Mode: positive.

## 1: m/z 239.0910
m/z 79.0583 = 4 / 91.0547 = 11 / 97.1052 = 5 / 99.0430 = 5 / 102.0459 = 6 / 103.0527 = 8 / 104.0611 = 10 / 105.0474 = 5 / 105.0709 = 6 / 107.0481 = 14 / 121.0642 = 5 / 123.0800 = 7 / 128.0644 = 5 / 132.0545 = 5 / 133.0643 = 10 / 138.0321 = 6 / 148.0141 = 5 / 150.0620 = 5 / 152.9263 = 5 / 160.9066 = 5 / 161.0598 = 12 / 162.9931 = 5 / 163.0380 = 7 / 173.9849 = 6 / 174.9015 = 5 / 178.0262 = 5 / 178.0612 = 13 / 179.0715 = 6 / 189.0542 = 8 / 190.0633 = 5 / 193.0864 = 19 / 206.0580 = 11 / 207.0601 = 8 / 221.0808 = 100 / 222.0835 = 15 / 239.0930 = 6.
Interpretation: Composition C12H15O5+; not identified further. It comes off at 18.2 min.
Peak assignments: 91.0547 C7H7+; 104.0611 C8H8+•; 105.0709 C8H9+; 121.0642 C8H9O+; 123.0800 C8H11O+; 133.0643 C9H9O+; 161.0598 C10H9O2+ loss of C2H6O3; 189.0542 C11H9O3+ loss of CH6O2; 193.0864 C11H13O3+ loss of CH2O2; 206.0580 C11H10O4+•; 221.0808 C12H13O4+ loss of H2O; 239.0930 C12H15O5+ (precursor)

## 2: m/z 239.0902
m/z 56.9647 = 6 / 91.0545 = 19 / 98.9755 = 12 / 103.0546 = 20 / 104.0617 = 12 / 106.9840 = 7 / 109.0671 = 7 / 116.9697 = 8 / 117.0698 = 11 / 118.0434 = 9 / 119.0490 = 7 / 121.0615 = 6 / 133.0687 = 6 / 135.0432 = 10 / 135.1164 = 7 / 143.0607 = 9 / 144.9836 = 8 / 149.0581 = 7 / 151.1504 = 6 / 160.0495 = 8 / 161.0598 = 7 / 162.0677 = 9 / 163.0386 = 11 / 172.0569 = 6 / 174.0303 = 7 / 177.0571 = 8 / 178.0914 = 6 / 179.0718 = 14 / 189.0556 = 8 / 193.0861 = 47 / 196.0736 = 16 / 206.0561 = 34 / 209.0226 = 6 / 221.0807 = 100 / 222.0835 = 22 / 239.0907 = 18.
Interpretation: Composition C12H15O5+; not identified further. It comes off at 18.3 min.
Peak assignments: 91.0545 C7H7+; 103.0546 C8H7+; 104.0617 C8H8+•; 117.0698 C9H9+; 119.0490 C8H7O+; 135.0432 C8H7O2+; 161.0598 C10H9O2+ loss of C2H6O3; 163.0386 C9H7O3+ loss of C3H8O2; 189.0556 C11H9O3+ loss of CH6O2; 193.0861 C11H13O3+ loss of CH2O2; 196.0736 C10H12O4+•; 221.0807 C12H13O4+ loss of H2O; 239.0907 C12H15O5+ (precursor)
Candidates for C12H14O5 [M+H]+, with the chance of each: 5,6-dimethoxymellein, COc1cc(O)c2c(c1OC)CC(C)OC2=O, p=0.09; 3-(2-hydroxy-3,4-dimethoxyphenyl)but-2-enoic acid, COc1ccc(C(C)=CC(=O)O)c(O)c1OC, p=0.05; COc1cc2c(c(O)c1OC)C(=O)OC(C)C2, p=0.05; something else, p=0.81

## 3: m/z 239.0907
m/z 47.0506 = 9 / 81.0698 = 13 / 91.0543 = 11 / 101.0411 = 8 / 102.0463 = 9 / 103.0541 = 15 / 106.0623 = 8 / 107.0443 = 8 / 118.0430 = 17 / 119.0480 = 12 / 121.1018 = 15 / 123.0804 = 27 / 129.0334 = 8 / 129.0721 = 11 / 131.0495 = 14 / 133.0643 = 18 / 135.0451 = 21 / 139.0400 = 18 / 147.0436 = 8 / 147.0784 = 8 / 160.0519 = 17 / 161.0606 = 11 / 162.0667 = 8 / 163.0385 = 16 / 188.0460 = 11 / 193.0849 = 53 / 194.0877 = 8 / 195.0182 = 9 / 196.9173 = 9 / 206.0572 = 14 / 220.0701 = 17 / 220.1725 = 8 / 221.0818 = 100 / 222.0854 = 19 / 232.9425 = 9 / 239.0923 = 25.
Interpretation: Composition C12H15O5+; not identified further. It comes off at 18.3 min.
Peak assignments: 81.0698 C6H9+; 91.0543 C7H7+; 103.0541 C8H7+; 121.1018 C9H13+; 123.0804 C8H11O+; 129.0334 C9H5O+; 131.0495 C9H7O+; 133.0643 C9H9O+; 147.0436 C9H7O2+ loss of C3H8O3; 160.0519 C10H8O2+•; 161.0606 C10H9O2+ loss of C2H6O3; 163.0385 C9H7O3+ loss of C3H8O2; 188.0460 C11H8O3+•; 206.0572 C11H10O4+•; 221.0818 C12H13O4+ loss of H2O; 239.0923 C12H15O5+ (precursor)

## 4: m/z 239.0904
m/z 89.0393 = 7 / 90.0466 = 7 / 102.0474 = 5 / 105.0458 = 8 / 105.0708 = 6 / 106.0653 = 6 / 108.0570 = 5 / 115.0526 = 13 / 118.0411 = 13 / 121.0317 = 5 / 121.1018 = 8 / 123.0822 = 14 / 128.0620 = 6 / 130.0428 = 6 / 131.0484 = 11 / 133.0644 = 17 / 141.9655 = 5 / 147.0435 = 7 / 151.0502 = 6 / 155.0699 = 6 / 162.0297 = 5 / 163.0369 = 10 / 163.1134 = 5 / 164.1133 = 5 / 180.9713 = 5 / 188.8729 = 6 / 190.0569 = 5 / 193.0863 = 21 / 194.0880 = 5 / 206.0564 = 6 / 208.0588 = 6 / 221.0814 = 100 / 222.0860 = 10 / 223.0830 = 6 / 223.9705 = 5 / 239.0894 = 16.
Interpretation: Composition C12H15O5+; not identified further. It comes off at 18.4 min.
Peak assignments: 89.0393 C7H5+; 105.0708 C8H9+; 118.0411 C8H6O+•; 121.1018 C9H13+; 131.0484 C9H7O+; 133.0644 C9H9O+; 147.0435 C9H7O2+ loss of C3H8O3; 155.0699 C8H11O3+ loss of C4H4O2; 193.0863 C11H13O3+ loss of CH2O2; 221.0814 C12H13O4+ loss of H2O; 239.0894 C12H15O5+ (precursor)

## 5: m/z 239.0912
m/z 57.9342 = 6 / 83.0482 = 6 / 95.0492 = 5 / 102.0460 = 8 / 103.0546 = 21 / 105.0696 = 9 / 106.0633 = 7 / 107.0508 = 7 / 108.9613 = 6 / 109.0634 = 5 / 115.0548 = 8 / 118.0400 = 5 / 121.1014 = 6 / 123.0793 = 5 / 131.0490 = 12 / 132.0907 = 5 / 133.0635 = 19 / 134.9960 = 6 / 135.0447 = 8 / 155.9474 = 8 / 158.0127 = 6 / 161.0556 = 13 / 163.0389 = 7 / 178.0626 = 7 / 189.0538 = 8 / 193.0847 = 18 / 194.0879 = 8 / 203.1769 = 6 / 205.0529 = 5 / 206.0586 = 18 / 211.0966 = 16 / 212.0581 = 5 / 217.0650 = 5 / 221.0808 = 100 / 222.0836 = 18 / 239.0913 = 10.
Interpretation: Composition C12H15O5+; not identified further. It comes off at 18.4 min.
Peak assignments: 83.0482 C5H7O+; 95.0492 C6H7O+; 103.0546 C8H7+; 105.0696 C8H9+; 115.0548 C9H7+; 121.1014 C9H13+; 131.0490 C9H7O+; 135.0447 C8H7O2+; 163.0389 C9H7O3+ loss of C3H8O2; 189.0538 C11H9O3+ loss of CH6O2; 211.0966 C11H15O4+ loss of CO; 221.0808 C12H13O4+ loss of H2O; 239.0913 C12H15O5+ (precursor)

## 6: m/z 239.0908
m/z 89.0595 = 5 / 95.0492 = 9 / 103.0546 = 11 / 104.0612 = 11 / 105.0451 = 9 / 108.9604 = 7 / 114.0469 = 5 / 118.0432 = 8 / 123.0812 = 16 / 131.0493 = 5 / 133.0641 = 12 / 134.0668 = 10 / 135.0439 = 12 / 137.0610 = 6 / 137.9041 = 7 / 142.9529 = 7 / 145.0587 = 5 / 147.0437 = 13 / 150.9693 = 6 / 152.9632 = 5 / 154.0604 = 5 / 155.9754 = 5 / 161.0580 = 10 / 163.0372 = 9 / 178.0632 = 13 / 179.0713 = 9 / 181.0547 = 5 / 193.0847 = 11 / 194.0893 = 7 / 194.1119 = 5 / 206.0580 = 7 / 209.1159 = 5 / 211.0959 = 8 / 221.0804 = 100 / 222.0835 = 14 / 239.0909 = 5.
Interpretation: Composition C12H15O5+; not identified further. It comes off at 18.4 min.
Peak assignments: 89.0595 C4H9O2+; 95.0492 C6H7O+; 103.0546 C8H7+; 104.0612 C8H8+•; 123.0812 C8H11O+; 131.0493 C9H7O+; 133.0641 C9H9O+; 135.0439 C8H7O2+; 147.0437 C9H7O2+ loss of C3H8O3; 178.0632 C10H10O3+•; 211.0959 C11H15O4+ loss of CO; 221.0804 C12H13O4+ loss of H2O; 239.0909 C12H15O5+ (precursor)

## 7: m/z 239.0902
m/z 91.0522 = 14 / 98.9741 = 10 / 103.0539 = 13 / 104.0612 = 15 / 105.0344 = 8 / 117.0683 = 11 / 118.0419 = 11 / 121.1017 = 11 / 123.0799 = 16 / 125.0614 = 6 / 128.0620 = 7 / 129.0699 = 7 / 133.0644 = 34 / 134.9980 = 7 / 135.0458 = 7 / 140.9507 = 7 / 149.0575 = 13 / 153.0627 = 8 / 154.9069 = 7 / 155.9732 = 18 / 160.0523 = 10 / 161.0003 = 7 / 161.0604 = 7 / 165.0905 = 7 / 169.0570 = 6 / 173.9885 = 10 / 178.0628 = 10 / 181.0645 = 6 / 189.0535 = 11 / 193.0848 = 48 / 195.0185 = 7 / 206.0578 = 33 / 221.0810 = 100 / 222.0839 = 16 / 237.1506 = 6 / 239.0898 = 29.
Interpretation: Composition C12H15O5+; not identified further. It comes off at 18.5 min.
Peak assignments: 103.0539 C8H7+; 104.0612 C8H8+•; 105.0344 C7H5O+; 118.0419 C8H6O+•; 121.1017 C9H13+; 123.0799 C8H11O+; 129.0699 C10H9+; 133.0644 C9H9O+; 161.0604 C10H9O2+ loss of C2H6O3; 165.0905 C10H13O2+ loss of C2H2O3; 206.0578 C11H10O4+•; 221.0810 C12H13O4+ loss of H2O; 239.0898 C12H15O5+ (precursor)

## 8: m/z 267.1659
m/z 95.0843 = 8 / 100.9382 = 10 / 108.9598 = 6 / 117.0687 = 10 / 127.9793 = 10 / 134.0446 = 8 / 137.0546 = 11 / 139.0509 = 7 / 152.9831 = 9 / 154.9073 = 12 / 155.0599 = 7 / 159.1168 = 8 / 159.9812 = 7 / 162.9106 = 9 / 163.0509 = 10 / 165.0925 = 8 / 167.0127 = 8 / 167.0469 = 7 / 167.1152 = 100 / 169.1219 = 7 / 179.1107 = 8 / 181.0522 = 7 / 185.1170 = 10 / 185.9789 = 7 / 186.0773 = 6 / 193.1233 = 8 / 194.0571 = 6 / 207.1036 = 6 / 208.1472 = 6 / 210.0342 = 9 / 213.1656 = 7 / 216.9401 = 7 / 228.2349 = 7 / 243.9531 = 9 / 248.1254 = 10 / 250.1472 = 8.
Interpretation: Unknown. It comes off at 18.5 min.

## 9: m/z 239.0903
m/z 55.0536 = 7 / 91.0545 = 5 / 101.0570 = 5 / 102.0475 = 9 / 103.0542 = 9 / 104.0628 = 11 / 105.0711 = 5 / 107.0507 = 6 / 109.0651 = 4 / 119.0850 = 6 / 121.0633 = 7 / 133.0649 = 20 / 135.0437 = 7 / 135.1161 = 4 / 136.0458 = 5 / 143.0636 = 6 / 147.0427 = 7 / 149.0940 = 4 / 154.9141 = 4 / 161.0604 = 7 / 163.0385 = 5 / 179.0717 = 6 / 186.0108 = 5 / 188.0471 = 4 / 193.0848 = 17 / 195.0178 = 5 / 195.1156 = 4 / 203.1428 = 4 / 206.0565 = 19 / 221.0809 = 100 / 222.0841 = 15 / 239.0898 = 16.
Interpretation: Composition C12H15O5+; not identified further. It comes off at 18.6 min.
Peak assignments: 55.0536 C4H7+; 91.0545 C7H7+; 103.0542 C8H7+; 104.0628 C8H8+•; 109.0651 C7H9O+; 119.0850 C9H11+; 133.0649 C9H9O+; 135.0437 C8H7O2+; 161.0604 C10H9O2+ loss of C2H6O3; 163.0385 C9H7O3+ loss of C3H8O2; 206.0565 C11H10O4+•; 221.0809 C12H13O4+ loss of H2O; 239.0898 C12H15O5+ (precursor)

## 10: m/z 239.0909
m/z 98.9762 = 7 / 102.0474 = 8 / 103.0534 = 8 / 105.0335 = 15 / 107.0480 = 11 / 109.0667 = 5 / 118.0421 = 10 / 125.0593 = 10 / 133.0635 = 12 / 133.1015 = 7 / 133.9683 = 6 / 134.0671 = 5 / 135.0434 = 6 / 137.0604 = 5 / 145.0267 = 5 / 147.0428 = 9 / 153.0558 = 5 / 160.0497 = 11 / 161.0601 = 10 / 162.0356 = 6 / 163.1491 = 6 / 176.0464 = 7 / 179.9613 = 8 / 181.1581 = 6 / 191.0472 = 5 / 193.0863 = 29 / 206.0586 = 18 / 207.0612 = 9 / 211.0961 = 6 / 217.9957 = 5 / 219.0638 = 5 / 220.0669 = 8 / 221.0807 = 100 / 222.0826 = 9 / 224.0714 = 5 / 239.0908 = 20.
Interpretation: Composition C12H15O5+; not identified further. It comes off at 18.6 min.
Peak assignments: 103.0534 C8H7+; 105.0335 C7H5O+; 125.0593 C7H9O2+; 133.1015 C10H13+; 135.0434 C8H7O2+; 137.0604 C8H9O2+; 161.0601 C10H9O2+ loss of C2H6O3; 193.0863 C11H13O3+ loss of CH2O2; 211.0961 C11H15O4+ loss of CO; 221.0807 C12H13O4+ loss of H2O; 239.0908 C12H15O5+ (precursor)

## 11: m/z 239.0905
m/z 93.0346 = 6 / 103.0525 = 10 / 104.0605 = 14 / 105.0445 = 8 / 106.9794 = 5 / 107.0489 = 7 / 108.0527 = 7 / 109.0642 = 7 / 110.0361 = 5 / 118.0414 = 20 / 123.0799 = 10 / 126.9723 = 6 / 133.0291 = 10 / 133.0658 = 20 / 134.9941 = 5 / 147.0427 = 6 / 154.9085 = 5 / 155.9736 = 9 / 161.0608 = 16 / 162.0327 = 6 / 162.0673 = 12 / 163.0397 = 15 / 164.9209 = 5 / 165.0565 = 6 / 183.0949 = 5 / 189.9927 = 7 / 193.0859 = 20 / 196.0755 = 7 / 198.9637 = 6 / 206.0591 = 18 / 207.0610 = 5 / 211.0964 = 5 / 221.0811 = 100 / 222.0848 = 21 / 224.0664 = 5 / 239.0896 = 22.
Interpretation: Composition C12H15O5+; not identified further. It comes off at 18.6 min.
Peak assignments: 107.0489 C7H7O+; 109.0642 C7H9O+; 118.0414 C8H6O+•; 123.0799 C8H11O+; 133.0291 C8H5O2+; 162.0673 C10H10O2+•; 163.0397 C9H7O3+ loss of C3H8O2; 193.0859 C11H13O3+ loss of CH2O2; 211.0964 C11H15O4+ loss of CO; 221.0811 C12H13O4+ loss of H2O; 239.0896 C12H15O5+ (precursor)

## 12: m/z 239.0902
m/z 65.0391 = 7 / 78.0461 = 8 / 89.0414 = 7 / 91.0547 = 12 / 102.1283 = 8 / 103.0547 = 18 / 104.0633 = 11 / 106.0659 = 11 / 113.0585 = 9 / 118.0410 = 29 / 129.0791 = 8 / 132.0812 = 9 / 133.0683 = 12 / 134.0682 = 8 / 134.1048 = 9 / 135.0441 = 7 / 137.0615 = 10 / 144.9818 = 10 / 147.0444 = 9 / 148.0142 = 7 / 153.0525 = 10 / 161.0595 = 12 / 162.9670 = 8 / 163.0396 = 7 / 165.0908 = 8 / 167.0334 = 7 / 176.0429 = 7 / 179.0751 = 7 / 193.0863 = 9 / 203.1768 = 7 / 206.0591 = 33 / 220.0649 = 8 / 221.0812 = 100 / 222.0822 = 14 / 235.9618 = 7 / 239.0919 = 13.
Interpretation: Composition C12H15O5+; not identified further. It comes off at 18.7 min.
Peak assignments: 65.0391 C5H5+; 91.0547 C7H7+; 103.0547 C8H7+; 118.0410 C8H6O+•; 135.0441 C8H7O2+; 147.0444 C9H7O2+ loss of C3H8O3; 161.0595 C10H9O2+ loss of C2H6O3; 163.0396 C9H7O3+ loss of C3H8O2; 165.0908 C10H13O2+ loss of C2H2O3; 167.0334 C8H7O4+ loss of C4H8O; 193.0863 C11H13O3+ loss of CH2O2; 221.0812 C12H13O4+ loss of H2O; 239.0919 C12H15O5+ (precursor)

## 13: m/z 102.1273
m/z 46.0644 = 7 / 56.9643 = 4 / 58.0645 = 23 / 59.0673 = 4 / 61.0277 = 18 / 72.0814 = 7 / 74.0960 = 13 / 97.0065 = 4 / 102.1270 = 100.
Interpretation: C6H16N+; most likely C6H15N as [M+H]+. No structure assigned. Class: Organonitrogen compounds. It comes off at 18.7 min.
Peak assignments: 46.0644 C2H8N+ loss of C4H8; 58.0645 C3H8N+ loss of C3H8; 72.0814 C4H10N+ loss of C2H6; 74.0960 C4H12N+ loss of C2H4; 102.1270 C6H16N+ (precursor)
Candidates for C6H15N [M+H]+, with the chance of each: Triethylamine, CCN(CC)CC, p=0.40; hexylamine, CCCCCCN, p=0.05; something else, p=0.55

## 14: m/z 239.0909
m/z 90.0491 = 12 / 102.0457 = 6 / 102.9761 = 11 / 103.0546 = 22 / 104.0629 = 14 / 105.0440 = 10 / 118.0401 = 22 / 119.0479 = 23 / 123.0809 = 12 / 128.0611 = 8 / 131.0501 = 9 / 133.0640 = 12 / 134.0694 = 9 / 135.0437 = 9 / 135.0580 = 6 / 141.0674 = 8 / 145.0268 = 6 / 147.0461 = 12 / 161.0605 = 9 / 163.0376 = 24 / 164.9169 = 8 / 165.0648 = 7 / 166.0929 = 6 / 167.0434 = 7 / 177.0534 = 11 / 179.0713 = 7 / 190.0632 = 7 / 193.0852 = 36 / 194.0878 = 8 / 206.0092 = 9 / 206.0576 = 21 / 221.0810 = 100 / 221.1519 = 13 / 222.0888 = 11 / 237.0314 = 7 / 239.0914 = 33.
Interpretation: Composition C12H15O5+; not identified further. It comes off at 18.8 min.
Peak assignments: 103.0546 C8H7+; 104.0629 C8H8+•; 123.0809 C8H11O+; 131.0501 C9H7O+; 133.0640 C9H9O+; 135.0437 C8H7O2+; 161.0605 C10H9O2+ loss of C2H6O3; 179.0713 C10H11O3+ loss of C2H4O2; 193.0852 C11H13O3+ loss of CH2O2; 206.0576 C11H10O4+•; 221.0810 C12H13O4+ loss of H2O; 222.0888 C12H14O4+•; 239.0914 C12H15O5+ (precursor)

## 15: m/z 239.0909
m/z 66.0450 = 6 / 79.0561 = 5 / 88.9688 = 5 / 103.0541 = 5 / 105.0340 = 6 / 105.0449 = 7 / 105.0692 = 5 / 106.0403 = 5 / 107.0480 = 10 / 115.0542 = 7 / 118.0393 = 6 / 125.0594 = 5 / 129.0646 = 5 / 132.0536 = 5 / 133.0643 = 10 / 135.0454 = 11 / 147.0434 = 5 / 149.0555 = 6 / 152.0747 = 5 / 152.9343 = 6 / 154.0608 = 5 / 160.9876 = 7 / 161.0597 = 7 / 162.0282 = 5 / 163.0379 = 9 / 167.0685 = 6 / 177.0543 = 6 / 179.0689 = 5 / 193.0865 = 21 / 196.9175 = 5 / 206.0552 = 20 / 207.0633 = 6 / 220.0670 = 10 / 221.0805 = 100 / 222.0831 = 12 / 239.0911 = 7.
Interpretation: Composition C12H15O5+; not identified further. It comes off at 18.9 min.
Peak assignments: 103.0541 C8H7+; 105.0340 C7H5O+; 105.0692 C8H9+; 115.0542 C9H7+; 125.0594 C7H9O2+; 133.0643 C9H9O+; 147.0434 C9H7O2+ loss of C3H8O3; 161.0597 C10H9O2+ loss of C2H6O3; 177.0543 C10H9O3+ loss of C2H6O2; 193.0865 C11H13O3+ loss of CH2O2; 221.0805 C12H13O4+ loss of H2O; 239.0911 C12H15O5+ (precursor)

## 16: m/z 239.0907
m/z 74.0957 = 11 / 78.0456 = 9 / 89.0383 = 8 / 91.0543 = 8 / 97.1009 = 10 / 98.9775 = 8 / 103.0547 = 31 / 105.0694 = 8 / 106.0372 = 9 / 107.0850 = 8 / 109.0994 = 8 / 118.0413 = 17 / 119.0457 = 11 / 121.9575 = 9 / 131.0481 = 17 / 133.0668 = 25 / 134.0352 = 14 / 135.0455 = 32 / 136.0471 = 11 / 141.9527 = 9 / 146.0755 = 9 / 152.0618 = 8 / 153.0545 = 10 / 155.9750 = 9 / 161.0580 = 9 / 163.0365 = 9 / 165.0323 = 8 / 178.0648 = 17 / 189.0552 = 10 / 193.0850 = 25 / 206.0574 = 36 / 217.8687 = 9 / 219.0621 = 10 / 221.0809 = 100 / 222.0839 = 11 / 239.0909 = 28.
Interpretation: Composition C12H15O5+; not identified further. It comes off at 18.9 min.
Peak assignments: 89.0383 C7H5+; 91.0543 C7H7+; 103.0547 C8H7+; 105.0694 C8H9+; 107.0850 C8H11+; 118.0413 C8H6O+•; 153.0545 C8H9O3+ loss of C4H6O2; 189.0552 C11H9O3+ loss of CH6O2; 193.0850 C11H13O3+ loss of CH2O2; 206.0574 C11H10O4+•; 221.0809 C12H13O4+ loss of H2O; 239.0909 C12H15O5+ (precursor)

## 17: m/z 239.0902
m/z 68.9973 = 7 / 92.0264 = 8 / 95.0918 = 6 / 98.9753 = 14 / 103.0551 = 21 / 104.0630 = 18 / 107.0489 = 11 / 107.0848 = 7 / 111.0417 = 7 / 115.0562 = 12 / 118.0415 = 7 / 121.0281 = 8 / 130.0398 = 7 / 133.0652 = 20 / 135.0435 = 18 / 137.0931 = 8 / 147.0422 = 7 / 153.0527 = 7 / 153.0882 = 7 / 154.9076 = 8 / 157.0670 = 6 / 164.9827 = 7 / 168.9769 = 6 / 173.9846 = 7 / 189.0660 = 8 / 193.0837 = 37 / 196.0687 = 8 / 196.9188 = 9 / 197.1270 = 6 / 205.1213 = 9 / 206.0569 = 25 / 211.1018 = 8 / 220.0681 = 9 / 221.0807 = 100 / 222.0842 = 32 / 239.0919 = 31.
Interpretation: Composition C12H15O5+; not identified further. It comes off at 18.9 min.
Peak assignments: 68.9973 C3HO2+; 103.0551 C8H7+; 104.0630 C8H8+•; 107.0489 C7H7O+; 107.0848 C8H11+; 121.0281 C7H5O2+; 133.0652 C9H9O+; 135.0435 C8H7O2+; 206.0569 C11H10O4+•; 221.0807 C12H13O4+ loss of H2O; 239.0919 C12H15O5+ (precursor)

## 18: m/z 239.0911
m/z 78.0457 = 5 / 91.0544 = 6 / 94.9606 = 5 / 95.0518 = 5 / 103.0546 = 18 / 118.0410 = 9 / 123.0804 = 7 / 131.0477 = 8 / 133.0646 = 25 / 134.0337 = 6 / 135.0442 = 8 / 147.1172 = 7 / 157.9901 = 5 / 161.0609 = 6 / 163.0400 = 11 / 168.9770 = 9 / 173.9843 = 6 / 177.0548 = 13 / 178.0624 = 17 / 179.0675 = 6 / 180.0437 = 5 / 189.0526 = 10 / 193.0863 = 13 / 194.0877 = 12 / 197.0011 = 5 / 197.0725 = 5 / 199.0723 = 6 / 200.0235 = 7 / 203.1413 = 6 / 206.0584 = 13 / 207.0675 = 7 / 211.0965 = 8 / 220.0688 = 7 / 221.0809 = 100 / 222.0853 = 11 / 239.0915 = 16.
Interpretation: Composition C12H15O5+; not identified further. It comes off at 18.9 min.
Peak assignments: 91.0544 C7H7+; 103.0546 C8H7+; 123.0804 C8H11O+; 133.0646 C9H9O+; 135.0442 C8H7O2+; 163.0400 C9H7O3+ loss of C3H8O2; 177.0548 C10H9O3+ loss of C2H6O2; 178.0624 C10H10O3+•; 193.0863 C11H13O3+ loss of CH2O2; 206.0584 C11H10O4+•; 211.0965 C11H15O4+ loss of CO; 221.0809 C12H13O4+ loss of H2O; 239.0915 C12H15O5+ (precursor)

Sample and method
Source: Stereospermum acuminatissimum
Study design: Dereplication of iridoid-type compounds in an extract of Stereospermum acuminatissimum using GNPS molecular networking.
Study: extraction of irridoids from stereospermum genus.
